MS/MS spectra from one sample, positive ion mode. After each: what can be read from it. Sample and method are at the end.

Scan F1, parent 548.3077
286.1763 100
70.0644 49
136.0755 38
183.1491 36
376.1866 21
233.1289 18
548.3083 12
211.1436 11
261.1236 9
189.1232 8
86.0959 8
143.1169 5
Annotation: C27H42N5O7+; most likely C27H41N5O7 as [M+H]+. No structure assigned. Likely class: Polypeptides. (p = 0.99). It comes off at 327 s.
Fragment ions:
- 548.3083 C27H42N5O7+ (precursor)
- 376.1866 C19H26N3O5+
- 286.1763 C13H24N3O4+
- 261.1236 C14H17N2O3+
- 233.1289 C13H17N2O2+
- 211.1436 C11H19N2O2+
- 189.1232 C8H17N2O3+
- 183.1491 C10H19N2O+
- 143.1169 C7H15N2O+
- 136.0755 C8H10NO+
- 86.0959 C5H12N+
- 70.0644 C4H8N+

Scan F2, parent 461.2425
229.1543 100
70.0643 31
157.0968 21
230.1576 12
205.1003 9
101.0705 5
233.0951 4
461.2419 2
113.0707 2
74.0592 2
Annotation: Composition C20H37N4O6S+; not identified further. Likely class: Carboxylic acids and derivatives. (p = 1.00). It comes off at 328 s.
Fragment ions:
- 461.2419 C20H37N4O6S+ (precursor)
- 229.1543 C11H21N2O3+
- 157.0968 C7H13N2O2+
- 101.0705 C4H9N2O+
- 70.0643 C4H8N+

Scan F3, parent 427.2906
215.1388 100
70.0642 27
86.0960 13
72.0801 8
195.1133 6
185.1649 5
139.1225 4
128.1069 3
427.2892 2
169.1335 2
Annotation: C21H39N4O5+; most likely C21H38N4O5 as [M+H]+. No structure assigned. Likely class: Polypeptides. (p = 0.99). It comes off at 327 s.
Ranked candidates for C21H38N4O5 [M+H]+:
- CC(C)CC(NC(=O)C(N)C(C)C)C(=O)N1CCCC1C(=O)NC(C(=O)O)C(C)C, p=15%
- CCC(C)C(NC(=O)C(N)C(C)C)C(=O)N1CCCC1C(=O)NC(C(=O)O)C(C)C (in silico), p=7%
- something else, p=78%
Fragment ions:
- 427.2892 C21H39N4O5+ (precursor)
- 215.1388 C10H19N2O3+
- 195.1133 C10H15N2O2+
- 185.1649 C10H21N2O+
- 139.1225 C8H15N2+
- 86.0960 C5H12N+
- 72.0801 C4H10N+
- 70.0642 C4H8N+

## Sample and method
Acquired on: impact II
Study design: Bacteria isolated from Scleractinia corals were cultured on agar or in broth and extracted, either wet or lyophilized. Extracts were tested for activity against pathogenic Vibrio, relevant to Stony Coral Tissue Loss Disease. Media, solvent and LC-MS blanks are included.
Preparation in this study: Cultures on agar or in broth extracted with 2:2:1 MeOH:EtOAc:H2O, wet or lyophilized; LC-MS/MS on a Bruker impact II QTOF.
Run type: medium control
Medium: seawater medium A
Project: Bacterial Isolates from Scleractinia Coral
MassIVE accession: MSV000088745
